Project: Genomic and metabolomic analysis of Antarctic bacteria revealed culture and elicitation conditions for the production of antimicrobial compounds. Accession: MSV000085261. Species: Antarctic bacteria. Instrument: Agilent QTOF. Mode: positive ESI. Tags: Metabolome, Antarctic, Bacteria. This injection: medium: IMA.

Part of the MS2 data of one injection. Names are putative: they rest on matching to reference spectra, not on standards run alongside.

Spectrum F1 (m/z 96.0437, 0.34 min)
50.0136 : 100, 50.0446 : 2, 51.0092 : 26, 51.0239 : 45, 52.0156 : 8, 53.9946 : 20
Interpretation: Ion C5H6NO+, likely [M+H]+ of C5H5NO; structure open. Estimated probability 0.94.
Peaks: 51.0239 C4H3+ (loss of CH3NO)
Chance of each structure for C5H5NO [M+H]+: 2-Pyridone, O=c1cccc[nH]1 (22%); Pyridine-N-oxide, [O-][n+]1ccccc1 (4%); 3-hydroxypyridine, Oc1cccnc1 (4%); N-cyclopent-2-yn-1-ylidenehydroxylamine, ON=C1C#CCC1 (4%); pyran-4-imine, N=c1ccocc1 (4%); other (62%)

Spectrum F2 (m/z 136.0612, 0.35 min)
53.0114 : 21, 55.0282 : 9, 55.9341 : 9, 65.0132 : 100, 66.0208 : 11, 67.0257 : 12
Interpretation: The ion is C5H6N5+. Estimated probability 1.00.
Peaks: 55.0282 C2H3N2+ (loss of C3H3N3); 65.0132 C3HN2+ (loss of C2H5N3)

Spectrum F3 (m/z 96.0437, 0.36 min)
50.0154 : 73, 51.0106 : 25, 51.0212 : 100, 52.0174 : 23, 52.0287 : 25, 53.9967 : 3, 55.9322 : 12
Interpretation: Ion C5H6NO+, likely [M+H]+ of C5H5NO; structure open. Estimated probability 0.96.
Peaks: 51.0212 C4H3+ (loss of CH3NO)
Chance of each structure for C5H5NO [M+H]+: 2-Pyridone, O=c1cccc[nH]1 (22%); Pyridine-N-oxide, [O-][n+]1ccccc1 (4%); 3-hydroxypyridine, Oc1cccnc1 (4%); N-cyclopent-2-yn-1-ylidenehydroxylamine, ON=C1C#CCC1 (4%); pyran-4-imine, N=c1ccocc1 (4%); other (62%)

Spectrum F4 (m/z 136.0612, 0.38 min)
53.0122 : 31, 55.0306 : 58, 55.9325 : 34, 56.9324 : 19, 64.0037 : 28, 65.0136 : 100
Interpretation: The ion is C5H6N5+. Estimated probability 1.00.
Peaks: 53.0122 C2HN2+ (loss of C3H5N3); 65.0136 C3HN2+ (loss of C2H5N3)

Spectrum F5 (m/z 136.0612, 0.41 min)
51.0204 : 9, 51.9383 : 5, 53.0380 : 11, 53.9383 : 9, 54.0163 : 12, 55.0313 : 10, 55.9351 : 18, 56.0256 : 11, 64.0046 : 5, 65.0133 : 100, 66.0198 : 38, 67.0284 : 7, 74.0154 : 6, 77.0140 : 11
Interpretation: The ion is C5H6N5+. Estimated probability 1.00.
Peaks: 65.0133 C3HN2+ (loss of C2H5N3); 67.0284 C3H3N2+ (loss of C2H3N3); 77.0140 C4HN2+ (loss of CH5N3)

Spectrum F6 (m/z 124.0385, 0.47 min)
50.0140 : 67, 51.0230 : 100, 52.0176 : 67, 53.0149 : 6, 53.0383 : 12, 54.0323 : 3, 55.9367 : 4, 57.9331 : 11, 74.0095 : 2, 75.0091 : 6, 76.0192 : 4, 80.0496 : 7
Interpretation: The ion is C6H6NO2+. Estimated probability 0.99.
Peaks: 51.0230 C4H3+ (loss of C2H3NO2); 52.0176 C3H2N+ (loss of C3H4O2); 53.0383 C4H5+ (loss of C2HNO2); 80.0496 C5H6N+ (loss of CO2)

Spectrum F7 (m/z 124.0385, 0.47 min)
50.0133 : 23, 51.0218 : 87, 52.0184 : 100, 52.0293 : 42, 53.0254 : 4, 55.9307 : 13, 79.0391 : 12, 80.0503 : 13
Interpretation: The ion is C6H6NO2+. Estimated probability 0.99.
Peaks: 51.0218 C4H3+ (loss of C2H3NO2); 52.0184 C3H2N+ (loss of C3H4O2); 80.0503 C5H6N+ (loss of CO2)

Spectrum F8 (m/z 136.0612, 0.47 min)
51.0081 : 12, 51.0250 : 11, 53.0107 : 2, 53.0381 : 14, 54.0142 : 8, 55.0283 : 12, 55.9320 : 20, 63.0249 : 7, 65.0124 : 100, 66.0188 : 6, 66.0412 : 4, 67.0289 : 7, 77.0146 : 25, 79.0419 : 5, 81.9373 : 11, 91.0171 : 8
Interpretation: The ion is C5H6N5+. Estimated probability 1.00.
Peaks: 55.0283 C2H3N2+ (loss of C3H3N3); 65.0124 C3HN2+ (loss of C2H5N3); 67.0289 C3H3N2+ (loss of C2H3N3); 77.0146 C4HN2+ (loss of CH5N3)

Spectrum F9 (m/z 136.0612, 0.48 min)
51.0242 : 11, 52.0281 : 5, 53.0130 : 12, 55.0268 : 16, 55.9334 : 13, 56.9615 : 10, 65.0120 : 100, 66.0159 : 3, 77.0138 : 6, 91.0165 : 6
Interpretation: The ion is C5H6N5+. Estimated probability 1.00.
Peaks: 53.0130 C2HN2+ (loss of C3H5N3); 65.0120 C3HN2+ (loss of C2H5N3); 77.0138 C4HN2+ (loss of CH5N3)

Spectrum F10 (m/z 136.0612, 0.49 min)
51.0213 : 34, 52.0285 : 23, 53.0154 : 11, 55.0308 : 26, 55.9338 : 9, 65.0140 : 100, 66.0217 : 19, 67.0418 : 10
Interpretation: The ion is C5H6N5+. Class: Imidazopyrimidines. Estimated probability 1.00.
Peaks: 65.0140 C3HN2+ (loss of C2H5N3)

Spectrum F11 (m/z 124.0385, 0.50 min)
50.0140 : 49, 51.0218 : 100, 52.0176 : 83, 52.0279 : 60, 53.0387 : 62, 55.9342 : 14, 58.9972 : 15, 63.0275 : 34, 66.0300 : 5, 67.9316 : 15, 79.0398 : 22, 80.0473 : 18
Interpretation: [M+H]+ of nicotinic acid (C6H5NO2); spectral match. O=C(O)c1cccnc1.
Peaks: 51.0218 C4H3+ (loss of C2H3NO2); 52.0176 C3H2N+ (loss of C3H4O2); 53.0387 C4H5+ (loss of C2HNO2)

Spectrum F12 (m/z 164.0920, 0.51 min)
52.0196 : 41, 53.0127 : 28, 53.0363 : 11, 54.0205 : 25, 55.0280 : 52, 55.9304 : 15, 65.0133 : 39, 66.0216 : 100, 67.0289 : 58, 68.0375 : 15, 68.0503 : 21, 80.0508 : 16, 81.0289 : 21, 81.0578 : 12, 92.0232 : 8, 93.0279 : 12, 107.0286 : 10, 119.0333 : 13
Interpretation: Ion C7H10N5+, likely [M+H]+ of C7H9N5; structure open. Estimated probability 0.94.
Peaks: 52.0196 C3H2N+; 53.0127 C2HN2+; 55.0280 C2H3N2+; 65.0133 C3HN2+ (loss of C4H9N3); 67.0289 C3H3N2+ (loss of C4H7N3); 68.0503 C4H6N+ (loss of C3H4N4); 80.0508 C5H6N+ (loss of C2H4N4); 92.0232 C4H2N3+ (loss of C3H8N2); 119.0333 C5H3N4+ (loss of C2H7N)
Chance of each structure for C7H9N5 [M+H]+: 6-dimethylaminopurine, CN(C)c1ncnc2nc[nH]c12 (43%); N,N-dimethylpurin-4-amine, CN(C)C12N=CN=CC1=NC=N2 (5%); other (52%)

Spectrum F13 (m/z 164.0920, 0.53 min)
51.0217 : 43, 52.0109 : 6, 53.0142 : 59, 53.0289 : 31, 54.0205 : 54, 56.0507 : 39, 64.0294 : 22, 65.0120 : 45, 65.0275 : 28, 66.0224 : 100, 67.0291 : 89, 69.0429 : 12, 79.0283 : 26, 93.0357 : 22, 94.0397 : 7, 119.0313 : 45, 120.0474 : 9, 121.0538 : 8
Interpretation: [M+H]+ of C7H9N5: 6-dimethylaminopurine, CN(C)c1ncnc2nc[nH]c12. Class: Imidazopyrimidines. Estimated probability 0.91.
Peaks: 51.0217 C4H3+; 53.0142 C2HN2+; 56.0507 C3H6N+; 65.0120 C3HN2+ (loss of C4H9N3); 67.0291 C3H3N2+ (loss of C4H7N3); 69.0429 C3H5N2+ (loss of C4H5N3); 79.0283 C4H3N2+ (loss of C3H7N3)
Chance of each structure for C7H9N5 [M+H]+: 6-dimethylaminopurine, CN(C)c1ncnc2nc[nH]c12 (91%); other (9%)

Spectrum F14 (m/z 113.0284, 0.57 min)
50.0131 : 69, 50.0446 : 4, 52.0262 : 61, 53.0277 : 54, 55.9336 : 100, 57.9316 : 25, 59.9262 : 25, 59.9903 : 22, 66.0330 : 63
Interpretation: Unassigned.

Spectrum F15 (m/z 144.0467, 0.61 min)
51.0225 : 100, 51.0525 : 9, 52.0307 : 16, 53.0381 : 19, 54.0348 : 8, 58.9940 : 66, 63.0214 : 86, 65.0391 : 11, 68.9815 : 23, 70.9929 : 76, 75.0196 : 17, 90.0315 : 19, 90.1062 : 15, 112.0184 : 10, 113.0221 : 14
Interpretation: The ion is C6H10NOS+. Estimated probability 0.94.
Peaks: 51.0225 C4H3+ (loss of C2H7NOS); 53.0381 C4H5+ (loss of C2H5NOS); 54.0348 C3H4N+ (loss of C3H6OS); 58.9940 C2H3S+ (loss of C4H7NO); 63.0214 C5H3+ (loss of CH7NOS); 65.0391 C5H5+ (loss of CH5NOS)

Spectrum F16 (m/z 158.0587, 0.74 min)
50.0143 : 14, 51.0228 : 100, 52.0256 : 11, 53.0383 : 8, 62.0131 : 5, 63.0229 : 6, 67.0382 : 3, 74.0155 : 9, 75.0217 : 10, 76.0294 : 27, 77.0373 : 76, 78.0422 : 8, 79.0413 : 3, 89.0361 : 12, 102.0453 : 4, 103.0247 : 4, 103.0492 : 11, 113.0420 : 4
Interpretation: The ion is C10H8NO+. Estimated probability 0.92.
Peaks: 51.0228 C4H3+; 53.0383 C4H5+; 63.0229 C5H3+ (loss of C5H5NO); 77.0373 C6H5+ (loss of C4H3NO)

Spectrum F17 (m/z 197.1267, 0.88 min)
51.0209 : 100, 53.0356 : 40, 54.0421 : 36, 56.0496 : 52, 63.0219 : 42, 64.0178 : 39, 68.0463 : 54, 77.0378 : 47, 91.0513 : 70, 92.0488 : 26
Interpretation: Not annotated.

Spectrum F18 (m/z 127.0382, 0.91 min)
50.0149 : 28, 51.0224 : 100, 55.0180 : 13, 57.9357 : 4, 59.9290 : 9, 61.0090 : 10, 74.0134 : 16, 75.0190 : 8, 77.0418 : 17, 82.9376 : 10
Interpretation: The ion is C6H7O3+. Estimated probability 1.00.
Peaks: 51.0224 C4H3+ (loss of C2H4O3); 55.0180 C3H3O+ (loss of C3H4O2)

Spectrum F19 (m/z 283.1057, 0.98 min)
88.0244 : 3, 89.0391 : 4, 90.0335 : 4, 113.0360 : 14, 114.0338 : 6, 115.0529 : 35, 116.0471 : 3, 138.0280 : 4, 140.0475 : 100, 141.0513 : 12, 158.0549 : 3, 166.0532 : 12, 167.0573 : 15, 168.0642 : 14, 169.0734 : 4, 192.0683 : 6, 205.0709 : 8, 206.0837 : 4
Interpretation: Ion C16H15N2O3+, likely [M+H]+ of C16H14N2O3; structure open. Class: Harmala alkaloids. Estimated probability 0.95.
Peaks: 115.0529 C9H7+; 140.0475 C10H6N+; 168.0642 C8H10NO3+
Chance of each structure for C16H14N2O3 [M+H]+: COC(=O)CCC(=O)c1nccc2c1[nH]c1ccccc12 (in silico) (6%); O=C(O)CCCC(=O)c1nccc2c1[nH]c1ccccc12 (in silico) (4%); other (90%)

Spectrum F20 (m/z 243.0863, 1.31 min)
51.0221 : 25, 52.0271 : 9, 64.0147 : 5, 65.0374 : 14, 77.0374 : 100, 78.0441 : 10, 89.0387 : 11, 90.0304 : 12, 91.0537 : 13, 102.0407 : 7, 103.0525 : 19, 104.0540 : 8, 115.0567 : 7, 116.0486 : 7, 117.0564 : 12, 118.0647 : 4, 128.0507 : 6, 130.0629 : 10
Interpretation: Formula C12H10N4O2, ion [M+H]+. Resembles lumichrome (Cc1cc2nc3nc(O)nc(O)c3nc2cc1C) but not peak for peak; possibly an isomer. Class: Organoheterocyclic compounds > Pteridines and derivatives.
Peaks: 51.0221 C4H3+; 65.0374 C5H5+; 77.0374 C6H5+; 89.0387 C7H5+; 91.0537 C7H7+; 103.0525 C8H7+; 116.0486 C8H6N+; 118.0647 C8H8N+

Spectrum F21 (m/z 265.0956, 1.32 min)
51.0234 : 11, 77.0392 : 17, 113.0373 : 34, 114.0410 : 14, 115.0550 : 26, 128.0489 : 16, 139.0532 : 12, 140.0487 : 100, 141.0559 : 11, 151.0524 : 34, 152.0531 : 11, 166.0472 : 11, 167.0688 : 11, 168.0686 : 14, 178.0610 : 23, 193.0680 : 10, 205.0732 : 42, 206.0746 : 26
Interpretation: Ion C16H13N2O2+, likely [M+H]+ of C16H12N2O2; structure open. Estimated probability 0.95.
Peaks: 51.0234 C4H3+; 77.0392 C6H5+; 113.0373 C9H5+; 115.0550 C9H7+; 128.0489 C9H6N+; 139.0532 C11H7+; 140.0487 C10H6N+; 151.0524 C12H7+
Chance of each structure for C16H12N2O2 [M+H]+: Perlolyrine, OCc1ccc(-c2nccc3c2[nH]c2ccccc23)o1 (21%); 2-(1H-indolizino[8,7-b]indol-2-yl)acetic acid, O=C(O)CC1=Cn2ccc3c4ccccc4nc-3c2C1 (7%); [2-(9H-pyrido[3,4-b]indol-1-yl)furan-3-yl]methanol, OCc1ccoc1-c1nccc2c1[nH]c1ccccc12 (3%); other (69%)

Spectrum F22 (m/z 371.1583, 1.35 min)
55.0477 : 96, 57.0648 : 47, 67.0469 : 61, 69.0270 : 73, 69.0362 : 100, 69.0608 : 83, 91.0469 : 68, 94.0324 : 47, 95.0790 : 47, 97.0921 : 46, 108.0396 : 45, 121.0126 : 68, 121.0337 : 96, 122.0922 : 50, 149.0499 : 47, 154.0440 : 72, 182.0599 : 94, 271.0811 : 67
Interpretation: Not annotated.

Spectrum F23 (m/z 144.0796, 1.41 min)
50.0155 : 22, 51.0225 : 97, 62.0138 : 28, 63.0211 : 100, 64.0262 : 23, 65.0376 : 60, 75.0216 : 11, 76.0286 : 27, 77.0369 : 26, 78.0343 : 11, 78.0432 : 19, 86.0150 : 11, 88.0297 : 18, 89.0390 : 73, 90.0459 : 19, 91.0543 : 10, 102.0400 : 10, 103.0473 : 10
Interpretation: The ion is C10H10N+. Class: Quinolines and derivatives. Estimated probability 1.00.
Peaks: 51.0225 C4H3+ (loss of C6H7N); 63.0211 C5H3+ (loss of C5H7N); 65.0376 C5H5+ (loss of C5H5N); 77.0369 C6H5+ (loss of C4H5N); 78.0343 C5H4N+ (loss of C5H6); 89.0390 C7H5+ (loss of C3H5N); 91.0543 C7H7+ (loss of C3H3N)

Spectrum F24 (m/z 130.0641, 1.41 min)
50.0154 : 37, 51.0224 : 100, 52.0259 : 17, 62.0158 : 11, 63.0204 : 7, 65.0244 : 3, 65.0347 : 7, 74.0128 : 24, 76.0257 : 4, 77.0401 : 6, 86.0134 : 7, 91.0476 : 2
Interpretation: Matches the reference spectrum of Quinoline. Formula C9H7N, ion [M+H]+, structure c1ccc2ncccc2c1.
Peaks: 51.0224 C4H3+ (loss of C5H5N)

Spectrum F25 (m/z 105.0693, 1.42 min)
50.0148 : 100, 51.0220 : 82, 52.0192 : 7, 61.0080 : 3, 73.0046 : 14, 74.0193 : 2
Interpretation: The ion is C8H9+. Estimated probability 1.00.
Peaks: 51.0220 C4H3+ (loss of C4H6)

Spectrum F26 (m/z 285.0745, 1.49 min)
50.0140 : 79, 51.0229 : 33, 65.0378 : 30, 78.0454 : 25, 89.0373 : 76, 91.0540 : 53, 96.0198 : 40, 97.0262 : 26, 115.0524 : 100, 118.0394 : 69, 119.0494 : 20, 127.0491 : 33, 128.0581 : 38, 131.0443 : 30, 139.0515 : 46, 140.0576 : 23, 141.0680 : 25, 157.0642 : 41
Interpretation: Ion C16H13O5+, likely [M+H]+ of C16H12O5; structure open. Estimated probability 0.97.
Peaks: 51.0229 C4H3+; 65.0378 C5H5+; 89.0373 C7H5+; 91.0540 C7H7+; 115.0524 C9H7+; 119.0494 C8H7O+; 141.0680 C11H9+; 157.0642 C11H9O+
Chance of each structure for C16H12O5 [M+H]+: Glycitein, COc1cc2c(=O)c(-c3ccc(O)cc3)coc2cc1O (27%); other (73%)

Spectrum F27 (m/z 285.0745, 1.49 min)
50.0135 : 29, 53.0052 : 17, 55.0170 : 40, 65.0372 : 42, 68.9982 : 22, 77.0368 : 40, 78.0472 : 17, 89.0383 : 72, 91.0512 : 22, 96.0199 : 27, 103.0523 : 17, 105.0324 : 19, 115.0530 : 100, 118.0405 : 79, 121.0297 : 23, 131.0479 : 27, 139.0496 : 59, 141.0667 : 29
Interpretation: Ion C16H13O5+, likely [M+H]+ of C16H12O5; structure open. Estimated probability 0.97.
Peaks: 55.0170 C3H3O+; 65.0372 C5H5+; 68.9982 C3HO2+; 77.0368 C6H5+; 89.0383 C7H5+; 103.0523 C8H7+; 105.0324 C7H5O+; 115.0530 C9H7+; 121.0297 C7H5O2+; 131.0479 C9H7O+
Chance of each structure for C16H12O5 [M+H]+: Glycitein, COc1cc2c(=O)c(-c3ccc(O)cc3)coc2cc1O (27%); other (73%)

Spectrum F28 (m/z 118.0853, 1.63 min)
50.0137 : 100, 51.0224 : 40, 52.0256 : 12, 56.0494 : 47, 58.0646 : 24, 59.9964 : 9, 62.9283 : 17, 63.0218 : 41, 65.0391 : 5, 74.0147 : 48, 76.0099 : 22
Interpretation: The ion is C5H12NO2+. Estimated probability 0.92.
Peaks: 51.0224 C4H3+ (loss of CH9NO2); 56.0494 C3H6N+ (loss of C2H6O2); 58.0646 C3H8N+ (loss of C2H4O2); 65.0391 C5H5+ (loss of 2 H2O + NH3)

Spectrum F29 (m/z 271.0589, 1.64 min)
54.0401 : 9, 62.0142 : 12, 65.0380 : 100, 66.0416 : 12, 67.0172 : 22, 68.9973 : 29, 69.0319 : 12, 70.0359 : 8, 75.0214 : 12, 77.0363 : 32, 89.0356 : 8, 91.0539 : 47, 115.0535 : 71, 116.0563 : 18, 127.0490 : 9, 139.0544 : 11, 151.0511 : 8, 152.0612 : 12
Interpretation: The ion is C15H11O5+. Estimated probability 1.00.
Peaks: 65.0380 C5H5+; 67.0172 C4H3O+; 68.9973 C3HO2+; 69.0319 C4H5O+; 91.0539 C7H7+; 115.0535 C9H7+; 139.0544 C11H7+
